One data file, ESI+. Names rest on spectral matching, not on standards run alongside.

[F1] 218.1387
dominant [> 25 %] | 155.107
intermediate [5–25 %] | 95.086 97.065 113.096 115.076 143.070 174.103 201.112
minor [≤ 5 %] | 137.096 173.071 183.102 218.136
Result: The ion is C10H20NO4+. Eluted at 4.5 min.
Peak formulas, by exact mass: m/z 218.136 C10H20NO4+ precursor; m/z 201.112 C10H17O4+ loss of NH3; m/z 155.107 C9H15O2+ loss of CH5NO2; m/z 143.070 C7H11O3+ loss of C3H9NO; m/z 115.076 C6H11O2+ loss of C4H9NO2; m/z 113.096 C7H13O+ loss of C3H7NO3; m/z 97.065 C6H9O+ loss of C4H11NO3; m/z 95.086 C7H11+ loss of C3H9NO4

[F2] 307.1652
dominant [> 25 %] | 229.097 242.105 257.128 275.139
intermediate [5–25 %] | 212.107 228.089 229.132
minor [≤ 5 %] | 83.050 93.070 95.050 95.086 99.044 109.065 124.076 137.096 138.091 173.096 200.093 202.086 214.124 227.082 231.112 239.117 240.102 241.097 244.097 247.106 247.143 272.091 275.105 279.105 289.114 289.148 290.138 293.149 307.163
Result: Best ion formula, uncertain: C16H23N2O4+. Eluted at 4.5 min.
Peak formulas, by exact mass: m/z 307.163 C16H23N2O4+ precursor; m/z 275.139 C15H19N2O3+ loss of CH4O; m/z 257.128 C15H17N2O2+ loss of CH6O2; m/z 242.105 C14H14N2O2+•; m/z 229.097 C13H13N2O2+ loss of C3H10O2; m/z 228.089 C13H12N2O2+•; m/z 212.107 C14H14NO+ loss of C2H9NO3

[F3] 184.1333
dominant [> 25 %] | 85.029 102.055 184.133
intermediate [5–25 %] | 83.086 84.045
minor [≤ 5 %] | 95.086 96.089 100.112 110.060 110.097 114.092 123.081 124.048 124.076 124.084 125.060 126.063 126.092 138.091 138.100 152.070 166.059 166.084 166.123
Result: The ion is C10H18NO2+. Eluted at 4.5 min.
Peak formulas, by exact mass: m/z 184.133 C10H18NO2+ precursor; m/z 138.091 C8H12NO+ loss of C2H6O; m/z 124.076 C7H10NO+ loss of C3H8O; m/z 102.055 C4H8NO2+ loss of C6H10; m/z 100.112 C6H14N+ loss of C4H4O2; m/z 85.029 C4H5O2+ loss of C6H13N; m/z 84.045 C4H6NO+ loss of C6H12O; m/z 83.086 C6H11+ loss of C4H7NO2

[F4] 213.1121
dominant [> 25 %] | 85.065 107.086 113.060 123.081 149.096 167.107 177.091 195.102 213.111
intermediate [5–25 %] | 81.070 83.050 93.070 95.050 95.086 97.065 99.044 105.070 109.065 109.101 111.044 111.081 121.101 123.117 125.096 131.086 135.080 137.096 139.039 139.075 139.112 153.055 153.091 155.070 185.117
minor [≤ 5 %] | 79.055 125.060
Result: Likely formula C11H16O4 ([M+H]+, ion C11H17O4+). Eluted at 4.5 min.
Peak formulas, by exact mass: m/z 213.111 C11H17O4+ precursor; m/z 195.102 C11H15O3+ loss of H2O; m/z 185.117 C10H17O3+ loss of CO; m/z 177.091 C11H13O2+ loss of 2 H2O; m/z 167.107 C10H15O2+ loss of CH2O2; m/z 155.070 C8H11O3+ loss of C3H6O; m/z 153.091 C9H13O2+ loss of C2H4O2; m/z 153.055 C8H9O3+ loss of C3H8O; m/z 139.112 C9H15O+ loss of C2H2O3; m/z 139.075 C8H11O2+ loss of C3H6O2; m/z 139.039 C7H7O3+ loss of C4H10O; m/z 137.096 C9H13O+ loss of C2H4O3; m/z 131.086 C10H11+ loss of CH6O4; m/z 125.096 C8H13O+ loss of C3H4O3; m/z 125.060 C7H9O2+ loss of C4H8O2; m/z 123.117 C9H15+ loss of C2H2O4; m/z 113.060 C6H9O2+ loss of C5H8O2; m/z 111.081 C7H11O+ loss of C4H6O3; m/z 111.044 C6H7O2+ loss of C5H10O2; m/z 109.101 C8H13+ loss of C3H4O4; m/z 109.065 C7H9O+ loss of C4H8O3; m/z 107.086 C8H11+ loss of C3H6O4; m/z 105.070 C8H9+ loss of C3H8O4; m/z 99.044 C5H7O2+ loss of C6H10O2; m/z 97.065 C6H9O+ loss of C5H8O3; m/z 95.086 C7H11+ loss of C4H6O4; m/z 95.050 C6H7O+ loss of C5H10O3; m/z 93.070 C7H9+ loss of C4H8O4; m/z 85.065 C5H9O+ loss of C6H8O3; m/z 83.050 C5H7O+ loss of C6H10O3; m/z 81.070 C6H9+ loss of C5H8O4; m/z 79.055 C6H7+ loss of C5H10O4

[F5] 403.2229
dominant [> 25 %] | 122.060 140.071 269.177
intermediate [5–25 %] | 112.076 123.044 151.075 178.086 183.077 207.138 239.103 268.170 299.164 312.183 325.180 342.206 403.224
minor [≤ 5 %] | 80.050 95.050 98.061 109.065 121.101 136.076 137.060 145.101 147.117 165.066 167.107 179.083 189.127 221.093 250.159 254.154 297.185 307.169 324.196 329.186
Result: Best ion formula, uncertain: C22H31N2O5+. Eluted at 4.5 min.
Peak formulas, by exact mass: m/z 403.224 C22H31N2O5+ precursor; m/z 342.206 C21H28NO3+ loss of CH3NO2; m/z 325.180 C21H25O3+ loss of CH6N2O2; m/z 324.196 C21H26NO2+ loss of CH5NO3; m/z 299.164 C19H23O3+ loss of C3H8N2O2; m/z 269.177 C18H23NO+•; m/z 268.170 C18H22NO+ loss of C4H9NO4; m/z 239.103 C11H15N2O4+ loss of C11H16O; m/z 207.138 C13H19O2+ loss of C9H12N2O3; m/z 183.077 C8H11N2O3+; m/z 178.086 C10H12NO2+; m/z 167.107 C10H15O2+; m/z 151.075 C9H11O2+; m/z 140.071 C7H10NO2+; m/z 123.044 C7H7O2+; m/z 122.060 C7H8NO+; m/z 112.076 C6H10NO+; m/z 109.065 C7H9O+; m/z 80.050 C5H6N+

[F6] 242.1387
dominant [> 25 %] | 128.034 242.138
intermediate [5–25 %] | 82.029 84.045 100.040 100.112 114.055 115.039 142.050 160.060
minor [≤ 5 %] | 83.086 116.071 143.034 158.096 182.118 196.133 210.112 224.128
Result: Likely formula C12H19NO4 ([M+H]+, ion C12H20NO4+). Eluted at 4.5 min.
Peak formulas, by exact mass: m/z 242.138 C12H20NO4+ precursor; m/z 224.128 C12H18NO3+ loss of H2O; m/z 160.060 C6H10NO4+ loss of C6H10; m/z 142.050 C6H8NO3+ loss of C6H12O; m/z 128.034 C5H6NO3+ loss of C7H14O; m/z 116.071 C5H10NO2+ loss of C7H10O2; m/z 115.039 C5H7O3+ loss of C7H13NO; m/z 114.055 C5H8NO2+ loss of C7H12O2; m/z 100.112 C6H14N+ loss of C6H6O4; m/z 100.040 C4H6NO2+ loss of C8H14O2; m/z 84.045 C4H6NO+ loss of C8H14O3; m/z 83.086 C6H11+ loss of C6H9NO4; m/z 82.029 C4H4NO+ loss of C8H16O3

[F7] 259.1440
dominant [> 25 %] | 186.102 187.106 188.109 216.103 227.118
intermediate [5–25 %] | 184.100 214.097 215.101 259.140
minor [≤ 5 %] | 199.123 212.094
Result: No annotation. Eluted at 4.5 min.

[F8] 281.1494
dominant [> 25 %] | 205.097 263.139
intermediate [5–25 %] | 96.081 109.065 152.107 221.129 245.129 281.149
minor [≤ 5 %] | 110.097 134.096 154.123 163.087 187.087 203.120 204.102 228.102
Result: Best ion formula, uncertain: C14H21N2O4+. Eluted at 4.6 min.
Peak formulas, by exact mass: m/z 281.149 C14H21N2O4+ precursor; m/z 263.139 C14H19N2O3+ loss of H2O; m/z 245.129 C14H17N2O2+ loss of 2 H2O; m/z 221.129 C12H17N2O2+ loss of C2H4O2; m/z 205.097 C11H13N2O2+ loss of C3H8O2; m/z 152.107 C9H14NO+ loss of C5H7NO3; m/z 109.065 C7H9O+ loss of C7H12N2O3; m/z 96.081 C6H10N+ loss of C8H11NO4

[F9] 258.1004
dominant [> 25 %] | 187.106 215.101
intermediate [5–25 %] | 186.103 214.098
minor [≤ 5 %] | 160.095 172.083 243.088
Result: Not annotated. Eluted at 4.6 min.

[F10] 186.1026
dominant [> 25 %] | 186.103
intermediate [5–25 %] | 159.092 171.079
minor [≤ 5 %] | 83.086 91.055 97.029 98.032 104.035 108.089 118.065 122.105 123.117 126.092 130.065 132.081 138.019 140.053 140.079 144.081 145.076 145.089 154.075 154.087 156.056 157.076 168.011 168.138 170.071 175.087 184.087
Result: The ion is C11H12N3+. Eluted at 4.6 min.
Peak formulas, by exact mass: m/z 186.103 C11H12N3+ precursor; m/z 171.079 C10H9N3+•; m/z 170.071 C10H8N3+ loss of CH4; m/z 159.092 C10H11N2+ loss of HCN; m/z 157.076 C10H9N2+ loss of CH3N; m/z 156.056 C9H6N3+ loss of C2H6; m/z 145.076 C9H9N2+ loss of C2H3N; m/z 144.081 C10H10N+ loss of CH2N2; m/z 132.081 C9H10N+ loss of C2H2N2; m/z 130.065 C9H8N+ loss of C2H4N2; m/z 118.065 C8H8N+ loss of C3H4N2

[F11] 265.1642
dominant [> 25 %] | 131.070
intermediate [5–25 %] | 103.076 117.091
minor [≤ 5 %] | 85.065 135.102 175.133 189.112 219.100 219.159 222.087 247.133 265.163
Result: Likely formula C12H24O6 ([M+H]+, ion C12H25O6+). Eluted at 4.6 min.
Possible structures for C12H24O6 [M+H]+ (probability): 0.15 CC(O)COC(C)COC(C)COC(C)C(=O)O (in silico); 0.05 2-[2-(2-hydroxypropoxy)propoxy]propyl 2-hydroxypropanoate, CC(O)COC(C)COC(C)COC(=O)C(C)O; 0.03 18-Crown-6, C1COCCOCCOCCOCCOCCO1; 0.77 something else
Peak formulas, by exact mass: m/z 265.163 C12H25O6+ precursor; m/z 175.133 C9H19O3+ loss of C3H6O3; m/z 131.070 C6H11O3+ loss of C6H14O3; m/z 117.091 C6H13O2+ loss of C6H12O4; m/z 103.076 C5H11O2+ loss of C7H14O4

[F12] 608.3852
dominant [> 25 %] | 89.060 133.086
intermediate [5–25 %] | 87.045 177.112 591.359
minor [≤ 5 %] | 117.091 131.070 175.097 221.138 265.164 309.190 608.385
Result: Tentative: HO-PEG13-OH (C26H54O14, [M+NH4]+), OCCOCCOCCOCCOCCOCCOCCOCCOCCOCCOCCOCCOCCO, or a close isomer. Eluted at 4.6 min.
Peak formulas, by exact mass: m/z 608.385 C26H58NO14+ precursor; m/z 309.190 C14H29O7+; m/z 265.164 C12H25O6+; m/z 221.138 C10H21O5+; m/z 177.112 C8H17O4+; m/z 117.091 C6H13O2+; m/z 89.060 C4H9O2+; m/z 87.045 C4H7O2+

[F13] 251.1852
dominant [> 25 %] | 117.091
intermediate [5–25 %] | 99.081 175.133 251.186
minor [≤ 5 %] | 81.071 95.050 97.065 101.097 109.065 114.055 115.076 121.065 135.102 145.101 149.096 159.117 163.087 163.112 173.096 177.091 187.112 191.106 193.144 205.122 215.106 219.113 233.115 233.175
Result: Likely formula C12H26O5 ([M+H]+, ion C12H27O5+). Eluted at 4.7 min.
Possible structures for C12H26O5 [M+H]+ (probability): 0.29 CC(O)COCC(C)OC(C)COCC(C)O; 0.18 Tetrapropylene glycol, CC(O)COC(C)COC(C)COC(C)CO; 0.17 CC(O)COC(C)COCC(C)OCC(C)O; 0.09 1-[2-[2-(2-hydroxypropoxy)propoxy]propoxy]propan-2-ol, CC(O)COCC(C)OCC(C)OCC(C)O; 0.09 3-[3-[3-(3-hydroxypropoxy)propoxy]propoxy]propan-1-ol, OCCCOCCCOCCCOCCCO; 0.18 something else
Peak formulas, by exact mass: m/z 251.186 C12H27O5+ precursor; m/z 175.133 C9H19O3+ loss of C3H8O2; m/z 117.091 C6H13O2+ loss of C6H14O3; m/z 99.081 C6H11O+ loss of C6H16O4

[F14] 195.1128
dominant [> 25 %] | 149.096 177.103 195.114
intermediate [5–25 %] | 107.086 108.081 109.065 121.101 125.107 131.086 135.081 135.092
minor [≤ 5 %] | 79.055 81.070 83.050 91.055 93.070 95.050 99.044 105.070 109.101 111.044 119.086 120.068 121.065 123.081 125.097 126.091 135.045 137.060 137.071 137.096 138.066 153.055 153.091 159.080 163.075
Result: The ion is C10H15N2O2+. Eluted at 4.7 min.
Peak formulas, by exact mass: m/z 195.114 C10H15N2O2+ precursor; m/z 177.103 C10H13N2O+ loss of H2O; m/z 125.107 C7H13N2+ loss of C3H2O2; m/z 109.065 C7H9O+ loss of C3H6N2O; m/z 108.081 C7H10N+ loss of C3H5NO2; m/z 107.086 C8H11+ loss of C2H4N2O2; m/z 93.070 C7H9+ loss of C3H6N2O2

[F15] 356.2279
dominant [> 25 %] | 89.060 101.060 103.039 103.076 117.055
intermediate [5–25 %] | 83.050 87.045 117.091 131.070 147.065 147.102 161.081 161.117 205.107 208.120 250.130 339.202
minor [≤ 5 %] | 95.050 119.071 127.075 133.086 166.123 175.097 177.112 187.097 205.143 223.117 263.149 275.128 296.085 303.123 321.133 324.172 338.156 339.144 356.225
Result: Likely formula C15H30O8 ([M+NH4]+, ion C15H34NO8+). Eluted at 4.7 min.
Possible structures for C15H30O8 [M+NH4]+ (probability): 0.18 CCOCCOCCOCCOCCOCCOCC(=O)OC; 0.09 COCCOCCOCCOCCOCCOCCC(=O)OC; 0.03 CCOC(=O)COCCOCCOCCOCCOCCOC; 0.70 something else
Peak formulas, by exact mass: m/z 356.225 C15H34NO8+ precursor; m/z 339.202 C15H31O8+ loss of NH3; m/z 223.117 C9H19O6+ loss of C6H15NO2; m/z 161.117 C8H17O3+ loss of C7H17NO5; m/z 161.081 C7H13O4+ loss of C8H21NO4; m/z 147.102 C7H15O3+; m/z 147.065 C6H11O4+; m/z 131.070 C6H11O3+; m/z 117.091 C6H13O2+; m/z 117.055 C5H9O3+; m/z 103.076 C5H11O2+; m/z 103.039 C4H7O3+; m/z 101.060 C5H9O2+; m/z 89.060 C4H9O2+; m/z 87.045 C4H7O2+; m/z 83.050 C5H7O+

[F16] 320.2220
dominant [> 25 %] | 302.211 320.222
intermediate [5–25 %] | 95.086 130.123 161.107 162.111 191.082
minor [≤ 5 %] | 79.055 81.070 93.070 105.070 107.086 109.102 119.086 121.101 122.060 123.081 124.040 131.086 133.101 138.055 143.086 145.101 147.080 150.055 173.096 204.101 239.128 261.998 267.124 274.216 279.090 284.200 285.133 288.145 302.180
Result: The ion is C19H30NO3+. Eluted at 4.7 min.
Peak formulas, by exact mass: m/z 320.222 C19H30NO3+ precursor; m/z 302.211 C19H28NO2+ loss of H2O; m/z 284.200 C19H26NO+ loss of 2 H2O; m/z 274.216 C18H28NO+ loss of CH2O2; m/z 204.101 C12H14NO2+ loss of C7H16O; m/z 150.055 C8H8NO2+ loss of C11H22O; m/z 147.080 C10H11O+ loss of C9H19NO2; m/z 131.086 C10H11+ loss of C9H19NO3; m/z 130.123 C7H16NO+ loss of C12H14O2; m/z 119.086 C9H11+; m/z 109.102 C8H13+; m/z 107.086 C8H11+; m/z 105.070 C8H9+; m/z 95.086 C7H11+; m/z 93.070 C7H9+; m/z 81.070 C6H9+

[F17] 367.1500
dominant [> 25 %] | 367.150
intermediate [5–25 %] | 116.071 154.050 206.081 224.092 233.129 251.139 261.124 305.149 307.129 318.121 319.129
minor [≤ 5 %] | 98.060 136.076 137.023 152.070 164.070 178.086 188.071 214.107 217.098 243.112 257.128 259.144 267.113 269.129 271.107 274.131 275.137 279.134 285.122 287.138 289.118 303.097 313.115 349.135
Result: Likely formula C17H22N2O7 ([M+H]+, ion C17H23N2O7+). Eluted at 4.7 min.
Peak formulas, by exact mass: m/z 367.150 C17H23N2O7+ precursor; m/z 319.129 C16H19N2O5+ loss of CH4O2; m/z 318.121 C16H18N2O5+•; m/z 307.129 C15H19N2O5+ loss of C2H4O2; m/z 305.149 C16H21N2O4+ loss of CH2O3; m/z 289.118 C15H17N2O4+ loss of C2H6O3; m/z 285.122 C13H19NO6+•; m/z 279.134 C14H19N2O4+ loss of C3H4O3; m/z 274.131 C15H18N2O3+•; m/z 269.129 C16H17N2O2+ loss of CH6O5; m/z 267.113 C16H15N2O2+ loss of CH8O5; m/z 261.124 C14H17N2O3+ loss of C3H6O4; m/z 259.144 C15H19N2O2+ loss of C2H4O5; m/z 251.139 C13H19N2O3+ loss of C4H4O4; m/z 243.112 C14H15N2O2+ loss of C3H8O5; m/z 233.129 C13H17N2O2+ loss of C4H6O5; m/z 224.092 C11H14NO4+ loss of C6H9NO3; m/z 217.098 C12H13N2O2+ loss of C5H10O5; m/z 214.107 C10H16NO4+ loss of C7H7NO3; m/z 206.081 C11H12NO3+ loss of C6H11NO4; m/z 188.071 C11H10NO2+ loss of C6H13NO5; m/z 178.086 C10H12NO2+ loss of C7H11NO5; m/z 164.070 C9H10NO2+; m/z 154.050 C7H8NO3+; m/z 152.070 C8H10NO2+; m/z 137.023 C7H5O3+; m/z 136.076 C8H10NO+; m/z 116.071 C5H10NO2+; m/z 98.060 C5H8NO+

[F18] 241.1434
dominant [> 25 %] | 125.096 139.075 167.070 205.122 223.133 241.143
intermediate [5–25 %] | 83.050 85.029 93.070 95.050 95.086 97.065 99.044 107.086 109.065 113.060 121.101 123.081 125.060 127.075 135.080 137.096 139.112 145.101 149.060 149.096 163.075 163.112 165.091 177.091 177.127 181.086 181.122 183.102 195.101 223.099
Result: Likely formula C13H20O4 ([M+H]+, ion C13H21O4+). Eluted at 4.7 min.
Peak formulas, by exact mass: m/z 241.143 C13H21O4+ precursor; m/z 223.133 C13H19O3+ loss of H2O; m/z 205.122 C13H17O2+ loss of 2 H2O; m/z 195.101 C11H15O3+ loss of C2H6O; m/z 183.102 C10H15O3+ loss of C3H6O; m/z 181.122 C11H17O2+ loss of C2H4O2; m/z 181.086 C10H13O3+ loss of C3H8O; m/z 177.127 C12H17O+ loss of CH2O2 + H2O; m/z 177.091 C11H13O2+ loss of C2H8O2; m/z 167.070 C9H11O3+ loss of C4H10O; m/z 165.091 C10H13O2+ loss of C3H8O2; m/z 163.112 C11H15O+ loss of C2H6O3; m/z 163.075 C10H11O2+ loss of C3H10O2; m/z 139.112 C9H15O+ loss of C4H6O3; m/z 139.075 C8H11O2+ loss of C5H10O2; m/z 137.096 C9H13O+ loss of C4H8O3; m/z 127.075 C7H11O2+ loss of C6H10O2; m/z 125.096 C8H13O+ loss of C5H8O3; m/z 125.060 C7H9O2+ loss of C6H12O2; m/z 113.060 C6H9O2+ loss of C7H12O2; m/z 109.065 C7H9O+ loss of C6H12O3; m/z 107.086 C8H11+ loss of C5H10O4; m/z 99.044 C5H7O2+ loss of C8H14O2; m/z 97.065 C6H9O+ loss of C7H12O3; m/z 95.086 C7H11+ loss of C6H10O4; m/z 95.050 C6H7O+ loss of C7H14O3; m/z 93.070 C7H9+ loss of C6H12O4; m/z 85.029 C4H5O2+ loss of C9H16O2; m/z 83.050 C5H7O+ loss of C8H14O3

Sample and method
Species named by the depositors: Bacillariophyta
MS platform: Q Exactive
Study design: The design appears to include several culture groups (coded 1, 2 and C) with blanks and a pooled QC.
Preparation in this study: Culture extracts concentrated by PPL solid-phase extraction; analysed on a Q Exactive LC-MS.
Sample: extract: PPL solid-phase extraction
Study: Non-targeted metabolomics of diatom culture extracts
